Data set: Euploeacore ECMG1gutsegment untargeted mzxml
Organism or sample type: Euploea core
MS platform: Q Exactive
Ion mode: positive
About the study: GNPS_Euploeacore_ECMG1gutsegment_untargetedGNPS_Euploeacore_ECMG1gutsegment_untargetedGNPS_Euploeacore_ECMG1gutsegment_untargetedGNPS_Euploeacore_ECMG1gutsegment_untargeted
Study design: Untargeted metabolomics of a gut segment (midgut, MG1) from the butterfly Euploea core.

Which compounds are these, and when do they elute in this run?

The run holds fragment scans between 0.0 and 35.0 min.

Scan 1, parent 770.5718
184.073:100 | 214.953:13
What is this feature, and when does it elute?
Ion formula C43H81NO8P+; adduct and structure open. Class: Glycerophospholipids. (p = 0.92). RT 1834 s.
Annotated peaks: 184.073 C5H15NO4P+

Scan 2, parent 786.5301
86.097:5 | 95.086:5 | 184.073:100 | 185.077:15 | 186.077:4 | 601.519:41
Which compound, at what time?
Lipid: PS 36:3 (C42H76NO10P, [M+H]+). RT 1913 s.
Annotated peaks: 601.519 C39H69O4+ (loss of C3H8NO6P); 95.086 C7H11+

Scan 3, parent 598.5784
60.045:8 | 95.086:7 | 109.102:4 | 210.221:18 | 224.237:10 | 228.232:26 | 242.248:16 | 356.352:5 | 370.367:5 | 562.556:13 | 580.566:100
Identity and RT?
Ion C37H76NO4+, likely [M+H]+ of C37H75NO4; structure open. Class: Sphingolipids. (p = 0.98). RT 1770 s.
Annotated peaks: 580.566 C37H74NO3+ (loss of H2O); 562.556 C37H72NO2+ (loss of 2 H2O); 370.367 C23H48NO2+; 356.352 C22H46NO2+; 242.248 C15H32NO+; 228.232 C14H30NO+; 224.237 C15H30N+; 210.221 C14H28N+; 109.102 C8H13+; 95.086 C7H11+; 60.045 C2H6NO+

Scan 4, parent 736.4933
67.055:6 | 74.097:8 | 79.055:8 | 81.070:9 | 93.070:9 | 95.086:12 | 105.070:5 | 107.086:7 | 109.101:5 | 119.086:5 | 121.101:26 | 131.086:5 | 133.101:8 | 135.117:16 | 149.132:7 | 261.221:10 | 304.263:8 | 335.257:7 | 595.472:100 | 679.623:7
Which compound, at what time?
PE 36:6, C41H70NO8P, [M+H]+; phosphatidylethanolamine by its class-specific fragments. RT 1745 s.
Annotated peaks: 335.257 C21H35O3+; 304.263 C20H34NO+; 261.221 C18H29O+; 149.132 C11H17+; 135.117 C10H15+; 133.101 C10H13+; 131.086 C10H11+; 121.101 C9H13+; 119.086 C9H11+; 109.101 C8H13+; 107.086 C8H11+; 105.070 C8H9+; 95.086 C7H11+; 93.070 C7H9+; 81.070 C6H9+; 79.055 C6H7+; 74.097 C4H12N+; 67.055 C5H7+

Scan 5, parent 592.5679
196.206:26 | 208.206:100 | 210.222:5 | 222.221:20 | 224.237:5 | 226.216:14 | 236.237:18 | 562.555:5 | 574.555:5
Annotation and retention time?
Ion C38H74NO3+, likely [M+H]+ of C38H73NO3; structure open. Class: Sphingolipids. (p = 0.98). RT 1757 s.
Annotated peaks: 574.555 C38H72NO2+ (loss of H2O); 562.555 C37H72NO2+ (loss of CH2O); 236.237 C16H30N+; 226.216 C14H28NO+; 224.237 C15H30N+; 222.221 C15H28N+; 210.222 C14H28N+; 208.206 C14H26N+; 196.206 C13H26N+

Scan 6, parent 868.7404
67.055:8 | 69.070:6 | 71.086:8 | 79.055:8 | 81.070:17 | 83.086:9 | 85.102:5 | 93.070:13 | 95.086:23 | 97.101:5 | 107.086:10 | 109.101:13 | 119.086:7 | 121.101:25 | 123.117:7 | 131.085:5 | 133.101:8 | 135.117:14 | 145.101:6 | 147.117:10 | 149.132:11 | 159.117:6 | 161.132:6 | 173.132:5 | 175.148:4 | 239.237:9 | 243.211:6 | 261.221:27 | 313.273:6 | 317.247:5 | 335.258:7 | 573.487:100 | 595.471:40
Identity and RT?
Level 3: TG 52:6 | C55H94O6 | [M+NH4]+. RT 1802 s.
Annotated peaks: 595.471 C39H63O4+; 573.487 C37H65O4+; 335.258 C21H35O3+; 317.247 C21H33O2+; 313.273 C19H37O3+; 261.221 C18H29O+; 243.211 C18H27+; 239.237 C16H31O+; 175.148 C13H19+; 173.132 C13H17+; 161.132 C12H17+; 159.117 C12H15+; 149.132 C11H17+; 147.117 C11H15+; 145.101 C11H13+; 135.117 C10H15+; 133.101 C10H13+; 131.085 C10H11+; 123.117 C9H15+; 121.101 C9H13+; 119.086 C9H11+; 109.101 C8H13+; 107.086 C8H11+; 97.101 C7H13+; 95.086 C7H11+; 93.070 C7H9+; 85.102 C6H13+; 83.086 C6H11+; 81.070 C6H9+; 79.055 C6H7+; 71.086 C5H11+; 69.070 C5H9+; 67.055 C5H7+
